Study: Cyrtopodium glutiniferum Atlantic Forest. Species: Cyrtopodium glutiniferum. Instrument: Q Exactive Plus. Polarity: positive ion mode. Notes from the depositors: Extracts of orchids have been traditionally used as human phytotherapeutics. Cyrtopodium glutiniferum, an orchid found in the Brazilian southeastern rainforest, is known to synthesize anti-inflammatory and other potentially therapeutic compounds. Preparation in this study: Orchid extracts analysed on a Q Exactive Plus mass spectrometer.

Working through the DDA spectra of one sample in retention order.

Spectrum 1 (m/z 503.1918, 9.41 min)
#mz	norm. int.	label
70.066	1644
85.029	1521	C4H5O2+
107.049	1372	C7H7O+
127.039	955	C6H7O3+
131.049	1361	C9H7O+
137.060	9999	C8H9O2+
161.060	1463	C10H9O2+
163.061	1150	C6H11O5+
175.076	2646	C11H11O2+
251.107	1093
279.103	1085	C18H15O3+
311.129	2849	C19H19O4+ (loss of C7H12O6)
323.128	1902
503.186	3125
Identity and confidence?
Level 4: C26H31O10+.

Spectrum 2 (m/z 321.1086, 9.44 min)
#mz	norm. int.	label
70.066	986	C4H8N+
98.097	466	C6H12N+
107.050	7978	C7H7O+
123.044	1243	C7H7O2+ (loss of C8H10N2O4)
130.066	973	C9H8N+ (loss of C6H9NO6)
159.092	429	C10H11N2+ (loss of C5H6O6)
169.076	5908	C11H9N2+ (loss of C4H8O6)
170.080	1389
178.087	1224	C10H12NO2+ (loss of C5H5NO4)
207.066	1749	C11H11O4+ (loss of C4H6N2O2)
215.082	9999	C12H11N2O2+ (loss of C3H6O4)
216.085	1756
303.133	411
304.114	510
Which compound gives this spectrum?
Ion C15H17N2O6+, likely [M+H]+ of C15H16N2O6; structure open.
Possible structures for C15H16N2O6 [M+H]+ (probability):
- 14% O=C(O)CC(NC(Cc1c[nH]c2ccccc12)C(=O)O)C(=O)O
- 8% O=C(O)CC(O)C(=O)NC(Cc1c[nH]c2ccccc12)C(=O)O (in silico)
- 78% other

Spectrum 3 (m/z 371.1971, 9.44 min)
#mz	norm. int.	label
72.082	380
107.050	4790	C7H7O+
108.053	354
120.081	9999	C8H10N+
121.085	836
176.045	675
265.155	5341	C14H21N2O3+ (loss of C7H6O)
266.159	879
Identity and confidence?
Ion C21H27N2O4+, likely [M+H]+ of C21H26N2O4; structure open.

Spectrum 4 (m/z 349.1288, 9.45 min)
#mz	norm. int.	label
93.034	1494	C6H5O+
97.066	1492	C6H9O+
121.029	1122	C7H5O2+
135.045	1009	C8H7O2+
137.060	2339	C8H9O2+
149.060	2978	C9H9O2+
151.039	9999	C8H7O3+ (loss of C10H14O4)
153.055	2778	C8H9O3+ (loss of C10H12O4)
167.071	1686	C9H11O3+ (loss of C9H10O4)
177.055	1147	C10H9O3+ (loss of C8H12O4)
178.063	2842	C10H10O3+•
195.066	2225	C10H11O4+ (loss of C8H10O3)
196.073	1655	C10H12O4+•
349.129	1662	C18H21O7+ precursor
What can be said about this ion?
Ion formula C18H21O7+; adduct and structure open.

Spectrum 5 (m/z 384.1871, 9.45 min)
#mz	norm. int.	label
69.034	2717	C4H5O+
81.034	2124	C5H5O+
85.029	9999	C4H5O2+
87.008	3198	C3H3O3+
97.029	3637	C5H5O2+
99.045	1237	C5H7O2+
105.019	9276	C3H5O4+
109.029	3327	C6H5O2+
127.039	7787	C6H7O3+
145.050	2966	C6H9O4+
159.029	1573	C6H7O5+
231.050	3054
237.086	954
249.061	2185
Best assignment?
Ion C15H30NO10+, likely [M+NH4]+ of C15H26O10; structure open.
Possible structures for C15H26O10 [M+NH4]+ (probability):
- 19% CCCCOCCOC1OC(COC(=O)CC(=O)O)C(O)C(O)C1O (in silico)
- 81% other

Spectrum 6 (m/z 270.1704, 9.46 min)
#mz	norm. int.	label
69.071	1813	C5H9+
79.055	4619	C6H7+ (loss of C8H17NO4)
91.055	1369	C7H7+ (loss of C7H17NO4)
93.071	6547	C7H9+ (loss of C7H15NO4)
95.086	1546	C7H11+ (loss of C7H13NO4)
97.066	2005	C6H9O+ (loss of C8H15NO3)
110.097	2208	C7H12N+ (loss of C7H12O4)
121.065	9999	C8H9O+ (loss of C6H15NO3)
138.092	3076	C8H12NO+ (loss of C6H12O3)
156.102	3681	C8H14NO2+ (loss of C6H10O2)
235.133	1799	C14H19O3+ (loss of H2O + NH3)
252.160	3276	C14H22NO3+ (loss of H2O)
253.142	1531
270.171	5473	C14H24NO4+ precursor
What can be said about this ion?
Ion C14H24NO4+, likely [M+H]+ of C14H23NO4; structure open.

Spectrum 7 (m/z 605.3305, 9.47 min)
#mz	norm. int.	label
70.066	1171	C4H8N+
86.097	7782	C5H12N+
130.066	2204	C9H8N+
132.081	1446	C9H10N+
159.092	9999	C10H11N2+
160.096	1229
170.060	716
199.181	1413	C11H23N2O+
227.175	657
257.093	700	C14H13N2O3+
274.119	1066	C12H14N6O2+•
379.163	2978	C17H23N4O6+
413.254	1413	C18H33N6O5+ (loss of C11H12O3)
605.327	2038	C29H45N6O8+ precursor
Which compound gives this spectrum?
Ion C29H45N6O8+, likely [M+H]+ of C29H44N6O8; structure open. Class: Polypeptides.

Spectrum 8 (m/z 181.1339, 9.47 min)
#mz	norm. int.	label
72.082	7031	C4H10N+ (loss of C6H7NO)
93.071	2328	C7H9+ (loss of C3H8N2O)
114.092	6074	C6H12NO+ (loss of C4H5N)
121.065	3979	C8H9O+ (loss of C2H8N2)
121.102	2336	C9H13+ (loss of CH4N2O)
122.060	2320	C7H8NO+ (loss of C3H9N)
122.097	9999	C8H12N+ (loss of C2H5NO)
130.978	2210
135.081	4858	C9H11O+ (loss of CH6N2)
136.076	4274	C8H10NO+ (loss of C2H7N)
137.060	2680
139.123	3862	C8H15N2+ (loss of C2H2O)
164.071	4431
181.134	5375	C10H17N2O+ precursor
Which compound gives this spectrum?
Ion formula C10H17N2O+; adduct and structure open.

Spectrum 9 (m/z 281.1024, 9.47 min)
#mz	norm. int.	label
81.034	1308	C5H5O+
105.071	1199	C8H9+ (loss of C6H8O6)
109.029	1424	C6H5O2+ (loss of C8H12O4)
133.065	1170	C9H9O+ (loss of C5H8O5)
161.060	1531	C10H9O2+ (loss of C4H8O4)
167.071	1396	C9H11O3+ (loss of C5H6O3)
181.050	2842	C9H9O4+ (loss of C5H8O2)
189.056	1476	C11H9O3+ (loss of C3H8O3)
193.086	1909	C11H13O3+ (loss of C3H4O3)
221.081	3147	C12H13O4+ (loss of C2H4O2)
251.092	3510	C13H15O5+ (loss of CH2O)
253.108	1763	C13H17O5+ (loss of CO)
263.174	1313
281.103	9999	C14H17O6+ precursor
Which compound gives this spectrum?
Ion formula C14H17O6+; adduct and structure open.
Possible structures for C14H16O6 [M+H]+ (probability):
- 7% COC(=O)C1=C2COCC2C2=C(COC2)C1C(=O)OC
- 5% Zhepeiresinol, COc1cc(C2OCC3C(=O)OCC32)cc(OC)c1O
- 88% other

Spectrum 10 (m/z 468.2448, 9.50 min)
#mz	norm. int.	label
93.071	2263	C7H9+
95.086	2927	C7H11+
121.065	5356	C8H9O+
147.117	3108	C11H15+
175.112	2474	C12H15O+
189.128	2009	C13H17O+
193.123	3313	C12H17O2+
199.112	2556	C14H15O+
211.134	2529	C12H19O3+
217.123	6176	C14H17O2+
235.133	5307	C14H19O3+
253.144	9999	C14H21O4+
271.155	4179	C14H23O5+ (loss of C6H15NO6)
289.165	9667	C14H25O6+ (loss of C6H13NO5)
Identity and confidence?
Ion C20H38NO11+, likely [M+NH4]+ of C20H34O11; structure open.

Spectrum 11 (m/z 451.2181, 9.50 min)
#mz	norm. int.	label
81.071	1855	C6H9+
93.071	2373	C7H9+
95.086	2253	C7H11+
121.065	4289	C8H9O+
147.117	2724	C11H15+
175.112	2046	C12H15O+
193.123	2140	C12H17O2+
199.112	1791	C14H15O+
211.133	1969	C12H19O3+
217.123	4978	C14H17O2+
235.133	6161	C14H19O3+
253.144	9999	C14H21O4+ (loss of C6H14O7)
271.155	2920	C14H23O5+ (loss of C6H12O6)
289.165	3217	C14H25O6+ (loss of C6H10O5)
Annotation?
Ion C20H35O11+, likely [M+H]+ of C20H34O11; structure open.
Possible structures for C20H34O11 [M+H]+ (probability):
- 24% CC(CC=CCC(C)C(CC(=O)O)OC1OC(CO)C(O)C(O)C1O)C(O)CC(=O)O
- 76% other

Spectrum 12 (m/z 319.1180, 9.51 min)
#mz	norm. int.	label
67.055	690	C5H7+
136.062	671
137.060	856	C8H9O2+ (loss of C9H10O4)
149.060	5546	C9H9O2+ (loss of C8H10O4)
150.063	716
151.040	7690	C8H7O3+ (loss of C9H12O3)
152.043	862
177.055	9999	C10H9O3+ (loss of C7H10O3)
178.059	1167
181.065	627	C13H9O+ (loss of C4H10O5)
265.180	785
273.114	1395	C16H17O4+ (loss of CH2O2)
284.223	671
301.107	1470
Annotation?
Ion C17H19O6+, likely [M+H]+ of C17H18O6; structure open.
Possible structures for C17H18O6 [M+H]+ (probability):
- 11% COc1cc(C(=O)C(CO)c2ccc(O)c(OC)c2)ccc1O
- 11% Erone, COc1cc(C(=O)C(CO)Oc2ccccc2OC)ccc1O
- 4% COc1ccc(C(=O)C(O)Cc2ccc(O)c(OC)c2)c(O)c1
- 74% other

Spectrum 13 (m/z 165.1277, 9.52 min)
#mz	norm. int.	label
67.055	1723	C5H7+ (loss of C6H10O)
81.071	3874	C6H9+ (loss of C5H8O)
91.055	1987	C7H7+ (loss of C4H10O)
93.071	2013	C7H9+ (loss of C4H8O)
95.086	3484	C7H11+ (loss of C4H6O)
105.071	3857	C8H9+ (loss of C3H8O)
107.086	4101	C8H11+ (loss of C3H6O)
109.065	2176	C7H9O+ (loss of C4H8)
119.086	3330	C9H11+ (loss of C2H6O)
120.081	3630
123.081	3374	C8H11O+ (loss of C3H6)
137.096	5351	C9H13O+ (loss of C2H4)
147.117	4194	C11H15+ (loss of H2O)
165.128	9999	C11H17O+ precursor
What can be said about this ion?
The ion is best explained as C11H17O+.

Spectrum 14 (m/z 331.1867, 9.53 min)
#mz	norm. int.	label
83.061	2844	C4H7N2+
84.045	7475	C4H6NO+
95.050	1205	C6H7O+
98.985	7480
107.050	9999	C7H7O+
129.066	4834	C5H9N2O2+
130.051	9384	C5H8NO3+
135.081	3261	C9H11O+ (loss of C6H16N2O5)
137.060	4809	C8H9O2+ (loss of C7H18N2O4)
147.077	2412	C5H11N2O3+ (loss of C10H16O3)
184.133	3217	C10H18NO2+ (loss of C5H9NO4)
188.107	2756	C12H14NO+ (loss of C3H13NO5)
295.166	2466	C15H23N2O4+ (loss of 2 H2O)
313.108	1741
What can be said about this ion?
Ion C15H27N2O6+, likely [M+H]+ of C15H26N2O6; structure open.
Possible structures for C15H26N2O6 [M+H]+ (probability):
- 12% NC(=O)CCC(NC(=O)CCCCCCCCC(=O)O)C(=O)O (in silico)
- 88% other

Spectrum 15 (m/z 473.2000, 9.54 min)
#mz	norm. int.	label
203.053	870	C6H12NaO6+
249.146	556	C13H22NaO3+
251.126	74
293.136	209
311.147	2308	C14H24NaO6+ (loss of C6H10O5)
312.150	342
411.201	180	C19H32NaO8+ (loss of CH2O3)
413.178	135
473.201	9999	C20H34NaO11+ precursor
Annotation?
Ion C20H34NaO11+, likely [M+Na]+ of C20H34O11; structure open.

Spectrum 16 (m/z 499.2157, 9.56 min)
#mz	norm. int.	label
70.066	170
84.082	144
99.081	145	C6H11O+
233.153	132	C13H22NaO2+
245.064	184	C8H14NaO7+
251.163	261	C13H24NaO3+
289.053	616
413.215	1052
414.218	350
437.217	165	C21H34NaO8+ (loss of CH2O3)
455.227	3008	C21H36NaO9+ (loss of CO2)
456.231	858
499.217	9999	C22H36NaO11+ precursor
What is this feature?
Ion C22H36NaO11+, likely [M+Na]+ of C22H36O11; structure open.

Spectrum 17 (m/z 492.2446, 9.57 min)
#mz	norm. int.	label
81.071	2435	C6H9+
85.029	4675	C4H5O2+
95.050	3740	C6H7O+
97.029	2018	C5H5O2+
107.086	2380	C8H11+
109.029	2420	C6H5O2+
109.065	5122	C7H9O+
109.102	2351	C8H13+
121.102	2208	C9H13+
127.040	3405	C6H7O3+
133.102	6703	C10H13+
173.133	4819	C13H17+
191.144	9999	C13H19O+
209.154	6445	C13H21O2+
Identity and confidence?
Ion formula C22H38NO11+; adduct and structure open.

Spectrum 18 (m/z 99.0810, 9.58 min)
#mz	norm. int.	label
55.019	363
55.055	2873	C4H7+ (loss of C2H4O)
56.050	599
69.034	920	C4H5O+ (loss of C2H6)
71.050	1244	C4H7O+ (loss of C2H4)
72.045	2466
72.082	362
79.055	373
81.071	1025	C6H9+ (loss of H2O)
82.030	651
82.066	2075
83.050	9999	C5H7O+ (loss of CH4)
83.086	2372
99.081	1033	C6H11O+ precursor
What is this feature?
Ion C6H11O+, likely [M+H]+ of C6H10O; structure open.

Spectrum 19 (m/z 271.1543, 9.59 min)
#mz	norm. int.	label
71.050	3615	C4H7O+
81.071	8012	C6H9+ (loss of C8H14O5)
93.071	5454	C7H9+ (loss of C7H14O5)
95.086	7494	C7H11+ (loss of C7H12O5)
97.066	4267	C6H9O+ (loss of C8H14O4)
105.070	3659	C8H9+ (loss of C6H14O5)
121.066	4162	C8H9O+ (loss of C6H14O4)
125.097	5566	C8H13O+ (loss of C6H10O4)
175.112	3925	C12H15O+ (loss of C2H8O4)
193.123	3620	C12H17O2+ (loss of C2H6O3)
217.123	6088	C14H17O2+ (loss of 3 H2O)
235.133	9999	C14H19O3+ (loss of 2 H2O)
253.143	8744
271.156	5019	C14H23O5+ precursor
Identity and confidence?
Ion formula C14H23O5+; adduct and structure open.

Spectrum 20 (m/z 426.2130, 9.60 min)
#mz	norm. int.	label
84.082	9999	C5H10N+
85.085	508
144.102	1233	C7H14NO2+
288.145	818	C13H22NO6+ (loss of C8H10O2)
426.213	4069	C21H32NO8+ precursor
Best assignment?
Ion C21H32NO8+, likely [M+H]+ of C21H31NO8; structure open.

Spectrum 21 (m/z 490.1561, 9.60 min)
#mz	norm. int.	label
69.034	2932	C4H5O+
70.066	3449
85.029	9999	C4H5O2+
87.008	4401	C3H3O3+
91.055	3884	C7H7+
97.029	4770	C5H5O2+
105.019	8520	C3H5O4+
109.029	4885	C6H5O2+
127.040	9106	C6H7O3+
145.050	3454	C6H9O4+
145.065	4414	C10H9O+
179.071	5478	C10H11O3+
189.056	3442	C11H9O3+
225.077	4296	C11H13O5+
What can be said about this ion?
Ion formula C20H28NO13+; adduct and structure open.

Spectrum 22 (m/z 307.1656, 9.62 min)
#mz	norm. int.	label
70.066	7997	C4H8N+
105.071	1598	C8H9+
112.076	9999	C6H10NO+ (loss of C10H13NO3)
113.080	731
115.087	843	C5H11N2O+ (loss of C11H12O3)
129.103	796	C6H13N2O+ (loss of C10H10O3)
136.076	1774	C8H10NO+ (loss of C8H13NO3)
138.092	2461	C8H12NO+ (loss of C8H11NO3)
164.071	4458	C9H10NO2+ (loss of C7H13NO2)
175.108	3254	C7H15N2O3+ (loss of C9H8O)
182.082	1032	C9H12NO3+ (loss of C7H11NO)
247.145	799	C14H19N2O2+ (loss of C2H4O2)
289.155	1446
307.165	2005	C16H23N2O4+ precursor
What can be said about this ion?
Ion C16H23N2O4+, likely [M+H]+ of C16H22N2O4; structure open. Class: Carboxylic acids and derivatives.
Possible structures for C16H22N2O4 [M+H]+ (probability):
- 15% CC(=O)NCCCC(NC(=O)CCc1ccccc1)C(=O)O (in silico)
- 85% other

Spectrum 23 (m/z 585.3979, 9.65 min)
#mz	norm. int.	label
72.082	1175	C4H10N+
86.097	9999	C5H12N+
87.100	493
130.050	1755	C5H8NO3+
147.077	2873	C5H11N2O3+
185.165	462	C10H21N2O+
199.181	2861	C11H23N2O+
227.176	2768	C12H23N2O2+
246.145	2010	C10H20N3O4+
340.260	983	C18H34N3O3+
359.230	515	C16H31N4O5+
439.329	1232	C23H43N4O4+ (loss of C5H10N2O3)
440.333	404
585.398	2093	C28H53N6O7+ precursor
Annotation?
Ion C28H53N6O7+, likely [M+H]+ of C28H52N6O7; structure open.

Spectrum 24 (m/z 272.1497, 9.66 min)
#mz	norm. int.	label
60.045	9999	C2H6NO+
69.071	890	C5H9+
81.071	812	C6H9+ (loss of C7H13NO5)
121.102	864	C9H13+ (loss of C4H9NO5)
139.112	729	C9H15O+ (loss of C4H7NO4)
180.139	1561	C11H18NO+ (loss of C2H4O4)
203.128	634	C10H19O4+ (loss of C3H3NO)
208.134	7968	C12H18NO2+ (loss of CH2O2 + H2O)
209.137	1046
226.144	5327	C12H20NO3+ (loss of CH2O2)
227.148	1003
244.155	1033	C12H22NO4+ (loss of CO)
254.139	1803	C13H20NO4+ (loss of H2O)
272.150	6435	C13H22NO5+ precursor
Which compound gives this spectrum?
Ion formula C13H22NO5+; adduct and structure open.

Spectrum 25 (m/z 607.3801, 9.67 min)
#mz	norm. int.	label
86.097	635	C5H12N+
89.060	2815
133.086	1225
177.113	459
267.168	1032
334.247	982
380.253	1719
433.316	2697
434.319	870
479.322	1413
562.359	1394	C27H49N5NaO6+ (loss of CH3NO)
563.362	562
591.361	1511
607.381	9999	C28H52N6NaO7+ precursor
Best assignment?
Ion C28H52N6NaO7+, likely [M+Na]+ of C28H52N6O7; structure open. This ion alone may not settle the call.

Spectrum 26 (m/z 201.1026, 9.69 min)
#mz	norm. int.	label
130.066	408	C9H8N+ (loss of C3H5NO)
132.081	2971	C9H10N+ (loss of C3H3NO)
133.085	318
142.066	345
145.102	577	C11H13+ (loss of CN2O)
159.092	9999	C10H11N2+ (loss of C2H2O)
159.117	383
160.076	668	C10H10NO+ (loss of C2H3N)
160.096	1339
184.076	309
201.103	1605	C12H13N2O+ precursor
Identity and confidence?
Ion formula C12H13N2O+; adduct and structure open.

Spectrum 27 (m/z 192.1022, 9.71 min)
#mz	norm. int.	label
103.055	1324	C8H7+ (loss of C3H7NO2)
105.070	342
131.050	9999	C9H7O+ (loss of C2H7NO)
132.053	1595
133.065	413	C9H9O+ (loss of C2H5NO)
What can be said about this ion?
Ion formula C11H14NO2+; adduct and structure open.

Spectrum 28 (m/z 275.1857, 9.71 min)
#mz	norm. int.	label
67.055	3081	C5H7+
69.071	2666	C5H9+
81.071	4709	C6H9+ (loss of C8H18O5)
91.055	2248	C7H7+ (loss of C7H20O5)
93.071	3022	C7H9+ (loss of C7H18O5)
95.086	9999	C7H11+ (loss of C7H16O5)
101.060	2003	C5H9O2+ (loss of C9H18O3)
105.071	2412	C8H9+ (loss of C6H18O5)
107.086	2203	C8H11+ (loss of C6H16O5)
119.086	3410	C9H11+ (loss of C5H16O5)
175.149	2184	C13H19+ (loss of CH8O5)
203.144	2639	C14H19O+ (loss of H8O4)
221.154	4113	C14H21O2+ (loss of 3 H2O)
239.165	5458	C14H23O3+ (loss of 2 H2O)
What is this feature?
Ion C14H27O5+, likely [M+H]+ of C14H26O5; structure open.

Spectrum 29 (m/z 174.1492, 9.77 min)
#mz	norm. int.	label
69.071	1924	C5H9+ (loss of C4H11NO2)
80.050	548	C5H6N+ (loss of C4H14O2)
81.071	1660	C6H9+ (loss of C3H11NO2)
91.055	1250	C7H7+ (loss of C2H13NO2)
93.071	1272	C7H9+ (loss of C2H11NO2)
95.086	1065	C7H11+ (loss of C2H9NO2)
98.985	849
105.070	1479
119.086	3159
128.144	9999	C8H18N+ (loss of CH2O2)
129.147	1627
131.050	701
133.102	2124
147.117	1205
Best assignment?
Ion C9H20NO2+, likely [M+H]+ of C9H19NO2; structure open.

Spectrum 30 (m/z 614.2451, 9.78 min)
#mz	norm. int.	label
72.082	1546
86.097	2102
121.065	3776	C8H9O+
159.081	1615	C11H11O+
204.078	1467
217.087	1539	C13H13O3+
241.086	1817	C15H13O3+
253.086	1465
263.092	9999	C14H15O5+
264.096	1722
271.097	2430
273.113	2446	C16H17O4+
281.103	6459	C14H17O6+
434.159	2793	C22H26O9+•
Annotation?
Ion formula C28H40NO14+; adduct and structure open.
